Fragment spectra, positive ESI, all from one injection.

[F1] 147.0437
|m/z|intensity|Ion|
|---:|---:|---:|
|84.0443|37||
|91.0541|29|C7H7+|
|119.0490|100|C8H7O+|
|124.0147|6||
|130.0497|31||
|147.0438|96|C9H7O2+ (precursor)|
Call: Composition C9H7O2+; not identified further. Eluted at 280 s.

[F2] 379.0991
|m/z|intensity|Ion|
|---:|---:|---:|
|85.0283|15|C4H5O2+|
|91.0540|5|C7H7+|
|96.0855|31||
|97.0281|5|C5H5O2+|
|105.0181|9|C3H5O4+|
|109.0282|5|C6H5O2+|
|126.9997|3||
|127.0387|14|C6H7O3+|
|145.0491|6|C6H9O4+|
|159.0285|3||
|166.0490|3||
|167.0310|3||
|185.0406|4||
|196.0964|8||
|227.0522|11|C8H12NaO6+|
|271.0417|14|C9H12NaO8+|
|274.1067|9||
|275.0889|4|C13H16NaO5+|
|293.0989|32|C13H18NaO6+|
|302.1017|21||
|317.0987|6|C15H18NaO6+|
|335.1094|90|C15H20NaO7+|
|379.0992|100|C16H20NaO9+ (precursor)|
Call: Likely formula C16H20O9 ([M+Na]+, ion C16H20NaO9+). Eluted at 293 s.
Ranked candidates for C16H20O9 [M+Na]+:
- O=C(O)CC(=O)OCC1OC(OCc2ccccc2)C(O)C(O)C1O: 0.44
- Cc1ccc(OC2OC(COC(=O)CC(=O)O)C(O)C(O)C2O)cc1 (in silico): 0.04
- none of these: 0.52

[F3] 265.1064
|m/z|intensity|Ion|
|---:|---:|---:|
|131.0488|23|C9H7O+|
|137.0594|100|C8H9O2+|
|163.0749|57|C10H11O2+|
|177.0543|20|C10H9O3+|
|187.0749|7|C12H11O2+|
|229.0863|4||
|247.0968|4||
Call: Likely formula C14H16O5 ([M+H]+, ion C14H17O5+). Eluted at 278 s.
Ranked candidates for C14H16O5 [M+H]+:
- COc1cc(CCC2CC(O)=CC(=O)O2)ccc1O (in silico): 0.12
- none of these: 0.88

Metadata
Sample origin: Nicotiana benthamiana
Acquired on: Q Exactive
Study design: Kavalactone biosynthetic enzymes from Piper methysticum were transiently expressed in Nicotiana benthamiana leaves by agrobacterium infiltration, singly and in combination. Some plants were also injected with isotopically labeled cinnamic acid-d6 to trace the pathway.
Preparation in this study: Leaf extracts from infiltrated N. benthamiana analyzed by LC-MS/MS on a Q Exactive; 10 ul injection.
Genotype: expressing PmSPS1 and PmSPS2
Treatment: cinnamic acid-d6 injection
Material: leaf
Dataset: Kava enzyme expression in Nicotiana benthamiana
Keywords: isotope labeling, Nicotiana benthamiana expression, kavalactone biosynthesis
